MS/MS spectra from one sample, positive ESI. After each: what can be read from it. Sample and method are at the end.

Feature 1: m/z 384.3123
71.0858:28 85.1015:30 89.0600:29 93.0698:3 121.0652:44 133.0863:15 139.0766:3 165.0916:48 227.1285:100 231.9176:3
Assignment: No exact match. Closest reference: MG 18:3 ([M+NH4]+ 370.2952), shifted by +14.0157 (+CH2). Formula C22H38O4, [M+NH4]+. Probably one more CH2 (methylated form or homolog); the site is not known. Treat the relationship as a lead only. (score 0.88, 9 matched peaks). RT = 116 s.
Peak formulas, by exact mass: 227.1285 = C12H19O4+; 165.0916 = C10H13O2+; 139.0766 = C8H11O2+; 121.0652 = C8H9O+; 93.0698 = C7H9+; 85.1015 = C6H13+; 71.0858 = C5H11+

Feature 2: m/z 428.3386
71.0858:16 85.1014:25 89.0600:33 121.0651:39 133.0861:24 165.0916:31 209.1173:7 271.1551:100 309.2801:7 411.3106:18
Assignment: Ion C24H46NO5+, likely [M+NH4]+ of C24H42O5; structure open. RT = 116 s.
Peak formulas, by exact mass: 309.2801 = C20H37O2+; 271.1551 = C14H23O5+; 209.1173 = C12H17O3+; 165.0916 = C10H13O2+; 121.0651 = C8H9O+; 85.1014 = C6H13+; 71.0858 = C5H11+

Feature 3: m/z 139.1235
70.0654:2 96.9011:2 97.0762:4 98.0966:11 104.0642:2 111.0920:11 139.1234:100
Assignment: The ion is C8H15N2+. RT = 117 s.
Peak formulas, by exact mass: 139.1234 = C8H15N2+ precursor; 111.0920 = C6H11N2+; 98.0966 = C6H12N+; 97.0762 = C5H9N2+; 70.0654 = C4H8N+

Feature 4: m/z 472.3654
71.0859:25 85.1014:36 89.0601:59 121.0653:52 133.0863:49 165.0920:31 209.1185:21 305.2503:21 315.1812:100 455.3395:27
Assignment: Ion C26H50NO6+, likely [M+NH4]+ of C26H46O6; structure open. RT = 118 s.
Peak formulas, by exact mass: 455.3395 = C26H47O6+; 315.1812 = C16H27O6+; 209.1185 = C12H17O3+; 165.0920 = C10H13O2+; 121.0653 = C8H9O+; 85.1014 = C6H13+; 71.0859 = C5H11+
Candidates for C26H46O6 [M+NH4]+, with the chance of each: CCCCCCCC(C)(C)c1ccc(OCCOCCOCCOCCOCCO)cc1 (in silico): 7%; CCCCCCCCCCc1ccc(OCCOCCOCCOCCOCCO)cc1 (in silico): 6%; not listed: 87%

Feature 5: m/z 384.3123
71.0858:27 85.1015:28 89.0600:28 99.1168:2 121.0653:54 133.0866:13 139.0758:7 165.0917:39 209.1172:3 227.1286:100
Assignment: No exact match. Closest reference: MG 18:3 ([M+NH4]+ 370.2952), shifted by +14.0157 (+CH2). So [M+NH4]+ of C22H38O4. Most simply one more CH2 (methylated form or homolog), position undetermined. RT = 119 s.
Peak formulas, by exact mass: 227.1286 = C12H19O4+; 209.1172 = C12H17O3+; 165.0917 = C10H13O2+; 139.0758 = C8H11O2+; 121.0653 = C8H9O+; 99.1168 = C7H15+; 85.1015 = C6H13+; 71.0858 = C5H11+

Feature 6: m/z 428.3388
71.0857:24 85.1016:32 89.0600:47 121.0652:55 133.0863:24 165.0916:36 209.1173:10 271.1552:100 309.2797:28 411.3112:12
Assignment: Ion C24H46NO5+, likely [M+NH4]+ of C24H42O5; structure open. RT = 119 s.
Peak formulas, by exact mass: 411.3112 = C24H43O5+; 309.2797 = C20H37O2+; 271.1552 = C14H23O5+; 209.1173 = C12H17O3+; 165.0916 = C10H13O2+; 121.0652 = C8H9O+; 85.1016 = C6H13+; 71.0857 = C5H11+

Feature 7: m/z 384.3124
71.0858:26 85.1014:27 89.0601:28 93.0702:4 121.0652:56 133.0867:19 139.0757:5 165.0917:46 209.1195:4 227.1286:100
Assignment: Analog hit: MG 18:3 | [M+NH4]+ | delta +14.0157 | +CH2. So [M+NH4]+ of C22H38O4. Suggests one more CH2 (methylated form or homolog). RT = 121 s.
Peak formulas, by exact mass: 227.1286 = C12H19O4+; 165.0917 = C10H13O2+; 139.0757 = C8H11O2+; 121.0652 = C8H9O+; 93.0702 = C7H9+; 85.1014 = C6H13+; 71.0858 = C5H11+

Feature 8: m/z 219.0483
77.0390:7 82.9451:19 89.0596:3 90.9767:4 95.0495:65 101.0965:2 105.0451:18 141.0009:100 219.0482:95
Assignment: The ion is C12H11O2S+. Class: Benzene and substituted derivatives. RT = 121 s.
Peak formulas, by exact mass: 219.0482 = C12H11O2S+ precursor; 141.0009 = C6H5O2S+; 95.0495 = C6H7O+; 77.0390 = C6H5+

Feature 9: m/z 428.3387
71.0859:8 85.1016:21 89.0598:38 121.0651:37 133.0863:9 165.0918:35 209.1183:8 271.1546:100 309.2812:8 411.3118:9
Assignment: The ion is C24H46NO5+. RT = 122 s.
Peak formulas, by exact mass: 411.3118 = C24H43O5+; 271.1546 = C14H23O5+; 209.1183 = C12H17O3+; 165.0918 = C10H13O2+; 121.0651 = C8H9O+; 85.1016 = C6H13+; 71.0859 = C5H11+

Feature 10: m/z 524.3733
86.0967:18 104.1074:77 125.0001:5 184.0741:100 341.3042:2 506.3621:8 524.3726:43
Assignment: lysophosphatidylcholine; LPC 18:0; C26H54NO7P; [M+H]+. RT = 131 s.
Peak formulas, by exact mass: 524.3726 = C26H55NO7P+ precursor; 506.3621 = C26H53NO6P+; 184.0741 = C5H15NO4P+; 125.0001 = C2H6O4P+; 104.1074 = C5H14NO+; 86.0967 = C5H12N+

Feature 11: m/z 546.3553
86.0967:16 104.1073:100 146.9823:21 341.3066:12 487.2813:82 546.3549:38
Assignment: LPC 18:0, C26H54NO7P, [M+Na]+ (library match). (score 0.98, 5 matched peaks). RT = 132 s.
Peak formulas, by exact mass: 546.3549 = C26H54NNaO7P+ precursor; 487.2813 = C23H45NaO7P+; 341.3066 = C21H41O3+; 146.9823 = C2H5NaO4P+; 104.1073 = C5H14NO+; 86.0967 = C5H12N+

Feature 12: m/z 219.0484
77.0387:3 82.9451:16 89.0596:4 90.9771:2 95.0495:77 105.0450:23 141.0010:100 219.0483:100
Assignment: The ion is C12H11O2S+. RT = 132 s.
Peak formulas, by exact mass: 219.0483 = C12H11O2S+ precursor; 141.0010 = C6H5O2S+; 95.0495 = C6H7O+

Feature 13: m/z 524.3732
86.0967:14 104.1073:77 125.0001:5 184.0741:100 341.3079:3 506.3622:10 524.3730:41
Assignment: Lipid: LPC 18:0 (C26H54NO7P, [M+H]+). RT = 135 s.
Peak formulas, by exact mass: 524.3730 = C26H55NO7P+ precursor; 506.3622 = C26H53NO6P+; 184.0741 = C5H15NO4P+; 125.0001 = C2H6O4P+; 104.1073 = C5H14NO+; 86.0967 = C5H12N+

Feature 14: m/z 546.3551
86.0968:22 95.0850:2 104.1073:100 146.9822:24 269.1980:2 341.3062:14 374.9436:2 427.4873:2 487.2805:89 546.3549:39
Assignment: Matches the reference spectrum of LPC 18:0: C26H54NO7P, ion [M+Na]+. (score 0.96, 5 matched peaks). RT = 137 s.
Peak formulas, by exact mass: 546.3549 = C26H54NNaO7P+ precursor; 487.2805 = C23H45NaO7P+; 341.3062 = C21H41O3+; 146.9822 = C2H5NaO4P+; 104.1073 = C5H14NO+; 95.0850 = C7H11+; 86.0968 = C5H12N+

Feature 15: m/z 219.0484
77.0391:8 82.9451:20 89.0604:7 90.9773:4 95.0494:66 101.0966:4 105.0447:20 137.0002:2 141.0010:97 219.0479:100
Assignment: The ion is C12H11O2S+. RT = 137 s.
Peak formulas, by exact mass: 219.0479 = C12H11O2S+ precursor; 141.0010 = C6H5O2S+; 95.0494 = C6H7O+; 77.0391 = C6H5+

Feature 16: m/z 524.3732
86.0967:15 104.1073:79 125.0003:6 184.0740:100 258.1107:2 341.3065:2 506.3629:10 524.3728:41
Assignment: Level 3: LPC 18:0 | C26H54NO7P | [M+H]+. The spectrum gives chain length, not branching or attachment site. RT = 138 s.
Peak formulas, by exact mass: 524.3728 = C26H55NO7P+ precursor; 506.3629 = C26H53NO6P+; 184.0740 = C5H15NO4P+; 125.0003 = C2H6O4P+; 104.1073 = C5H14NO+; 86.0967 = C5H12N+

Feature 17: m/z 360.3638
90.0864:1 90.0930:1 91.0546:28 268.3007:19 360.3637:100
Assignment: [M]+ of C25H46N: Cetalkonium, CCCCCCCCCCCCCCCC[N+](C)(C)Cc1ccccc1, or an isomer much like it. RT = 139 s.
Peak formulas, by exact mass: 360.3637 = C25H46N+ precursor; 268.3007 = C18H38N+; 91.0546 = C7H7+
Candidates for C25H46N [M]+, with the chance of each: Cetalkonium, CCCCCCCCCCCCCCCC[N+](C)(C)Cc1ccccc1: 91%; not listed: 9%

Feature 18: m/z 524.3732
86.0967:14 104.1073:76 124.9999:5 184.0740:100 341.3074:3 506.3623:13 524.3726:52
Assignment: Lipid: LPC 18:0 (C26H54NO7P, [M+H]+). RT = 140 s.
Peak formulas, by exact mass: 524.3726 = C26H55NO7P+ precursor; 506.3623 = C26H53NO6P+; 184.0740 = C5H15NO4P+; 124.9999 = C2H6O4P+; 104.1073 = C5H14NO+; 86.0967 = C5H12N+

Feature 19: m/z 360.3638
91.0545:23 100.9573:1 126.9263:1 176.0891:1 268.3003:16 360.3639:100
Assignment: [M]+ of C25H46N: Cetalkonium, CCCCCCCCCCCCCCCC[N+](C)(C)Cc1ccccc1, or an isomer much like it. RT = 142 s.
Peak formulas, by exact mass: 360.3639 = C25H46N+ precursor; 268.3003 = C18H38N+; 91.0545 = C7H7+
Candidates for C25H46N [M]+, with the chance of each: Cetalkonium, CCCCCCCCCCCCCCCC[N+](C)(C)Cc1ccccc1: 90%; not listed: 10%

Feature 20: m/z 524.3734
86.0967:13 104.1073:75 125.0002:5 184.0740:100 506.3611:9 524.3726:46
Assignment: Fragments are those of a lysophosphatidylcholine. Mass fits LPC 18:0, C26H54NO7P, as [M+H]+. RT = 142 s.
Peak formulas, by exact mass: 524.3726 = C26H55NO7P+ precursor; 506.3611 = C26H53NO6P+; 184.0740 = C5H15NO4P+; 125.0002 = C2H6O4P+; 104.1073 = C5H14NO+; 86.0967 = C5H12N+

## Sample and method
Organism: Homo sapiens
Mass spectrometer: Thermo Q Exactive Plus Orbitrap
Study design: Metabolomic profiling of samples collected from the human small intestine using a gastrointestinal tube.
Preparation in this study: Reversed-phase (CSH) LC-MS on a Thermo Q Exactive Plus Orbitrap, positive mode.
Data set: ST001794 GI tube dataset CSHpos
Accession: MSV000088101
